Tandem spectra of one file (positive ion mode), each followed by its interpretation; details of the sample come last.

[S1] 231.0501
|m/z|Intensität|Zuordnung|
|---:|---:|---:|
|53.0395|154|C4H5+|
|57.0344|40|C3H5O+|
|68.9978|42|C3HO2+|
|69.0343|999|C4H5O+|
|71.0499|139|C4H7O+|
|81.0342|447|C5H5O+|
|85.0291|503|C4H5O2+|
|87.0083|261|C3H3O3+|
|97.0290|171|C5H5O2+|
|99.0446|271|C5H7O2+|
|109.0289|255|C6H5O2+|
|127.0392|310|C6H7O3+|
|213.0390|55|C9H9O6+|
|231.0466|55||
-> The ion is C9H11O7+. Confidence 0.99. Energy setting: 27.5.
Candidates, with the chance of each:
  44% O=C(O)CC(=O)OCC1OC(O)C(O)C(O)C1O as [M+H-2H2O]+
  5% O=C1CC(=O)OC2C(O)C(O)OC(CO1)C2O as [M+H-H2O]+
  51% none of these

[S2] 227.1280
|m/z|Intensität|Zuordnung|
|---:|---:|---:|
|55.0187|267|C3H3O+|
|67.0551|204|C5H7+|
|69.0707|213|C5H9+|
|71.0500|213|C4H7O+|
|81.0707|214|C6H9+|
|93.0705|267|C7H9+|
|95.0862|358|C7H11+|
|97.0654|206|C6H9O+|
|107.0861|579|C8H11+|
|121.1016|210|C9H13+|
|135.1171|233|C10H15+|
|163.1119|416|C11H15O+|
|169.0862|999|C9H13O3+|
|227.1275|328|precursor|
-> Likely formula C12H18O4 ([M+H]+, ion C12H19O4+). Confidence 0.90. Energy setting: 27.5.

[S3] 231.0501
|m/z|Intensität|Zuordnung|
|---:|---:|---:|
|53.0395|154|C4H5+|
|57.0344|40|C3H5O+|
|68.9978|42|C3HO2+|
|69.0343|999|C4H5O+|
|71.0499|139|C4H7O+|
|81.0342|447|C5H5O+|
|85.0291|503|C4H5O2+|
|87.0083|261|C3H3O3+|
|97.0290|171|C5H5O2+|
|99.0446|271|C5H7O2+|
|109.0289|255|C6H5O2+|
|127.0392|310|C6H7O3+|
|213.0390|55|C9H9O6+|
|231.0466|55||
-> The ion is C9H11O7+. Confidence 0.99. Energy setting: 27.5.
Candidates, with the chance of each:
  44% O=C(O)CC(=O)OCC1OC(O)C(O)C(O)C1O as [M+H-2H2O]+
  5% O=C1CC(=O)OC2C(O)C(O)OC(CO1)C2O as [M+H-H2O]+
  51% none of these

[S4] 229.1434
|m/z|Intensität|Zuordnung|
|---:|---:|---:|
|55.0551|97|C4H7+|
|57.0344|206|C3H5O+|
|59.0502|47|C3H7O+|
|67.0551|999|C5H7+|
|81.0707|110|C6H9+|
|83.0863|82|C6H11+|
|91.0546|41|C7H7+|
|95.0860|73|C7H11+|
|109.1016|836|C8H13+|
|119.0857|66|C9H11+|
|137.0961|45|C9H13O+|
|155.1067|72|C9H15O2+|
|173.1175|285|C9H17O3+|
|229.1434|417|precursor|
-> Likely formula C12H20O4 ([M+H]+, ion C12H21O4+). Confidence 0.95. Energy setting: 27.5.

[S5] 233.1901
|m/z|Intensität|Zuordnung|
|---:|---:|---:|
|67.0551|295|C5H7+|
|79.0549|452|C6H7+|
|81.0706|324|C6H9+|
|91.0548|227|C7H7+|
|93.0705|544|C7H9+|
|95.0861|225|C7H11+|
|107.0860|340|C8H11+|
|121.1015|349|C9H13+|
|131.0858|223|C10H11+|
|135.1169|478|C10H15+|
|145.1013|227|C11H13+|
|149.1326|267|C11H17+|
|215.1796|681|C16H23+|
|233.1901|999|precursor|
-> The ion is C16H25O+. Confidence 1.00. Energy setting: 27.5.

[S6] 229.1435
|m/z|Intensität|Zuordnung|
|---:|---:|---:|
|67.0550|122|C5H7+|
|69.0707|88|C5H9+|
|95.0497|66|C6H7O+|
|95.0861|61|C7H11+|
|109.1016|999|C8H13+|
|119.0859|62|C9H11+|
|123.1171|111|C9H15+|
|127.1120|394|C8H15O+|
|133.1012|72|C10H13+|
|137.0962|86|C9H13O+|
|155.1066|69|C9H15O2+|
|161.0962|63|C11H13O+|
|179.1067|154|C11H15O2+|
|197.1175|121|C11H17O3+|
-> Likely formula C12H20O4 ([M+H]+, ion C12H21O4+). Class: Keto acids and derivatives. Confidence 0.99. Energy setting: 27.5.

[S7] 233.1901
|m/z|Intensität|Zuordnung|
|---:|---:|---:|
|67.0551|300|C5H7+|
|79.0550|607|C6H7+|
|81.0706|315|C6H9+|
|91.0548|262|C7H7+|
|93.0705|569|C7H9+|
|95.0861|230|C7H11+|
|107.0860|365|C8H11+|
|121.1015|350|C9H13+|
|131.0857|255|C10H11+|
|133.1014|218|C10H13+|
|135.1170|444|C10H15+|
|149.1326|250|C11H17+|
|215.1796|654|C16H23+|
|233.1900|999|precursor|
-> The ion is C16H25O+. Confidence 1.00. Energy setting: 27.5.

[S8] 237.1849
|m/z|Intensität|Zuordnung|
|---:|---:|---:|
|67.0551|232|C5H7+|
|69.0707|115|C5H9+|
|79.0549|155|C6H7+|
|81.0706|433|C6H9+|
|85.0291|949|C4H5O2+|
|91.0548|128|C7H7+|
|93.0705|188|C7H9+|
|95.0861|446|C7H11+|
|105.0703|109|C8H9+|
|107.0858|148|C8H11+|
|109.1015|135|C8H13+|
|119.0856|158|C9H11+|
|161.1325|148|C12H17+|
|237.1850|999|precursor|
-> Likely formula C15H24O2 ([M+H]+, ion C15H25O2+). Confidence 0.77. Energy setting: 27.5.

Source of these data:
Organism listed for the study: Solanum nigrum
MS platform: Q Exactive
Data set: Reference metabolome of Solanum nigrum, several tissues, redundant spectra removed
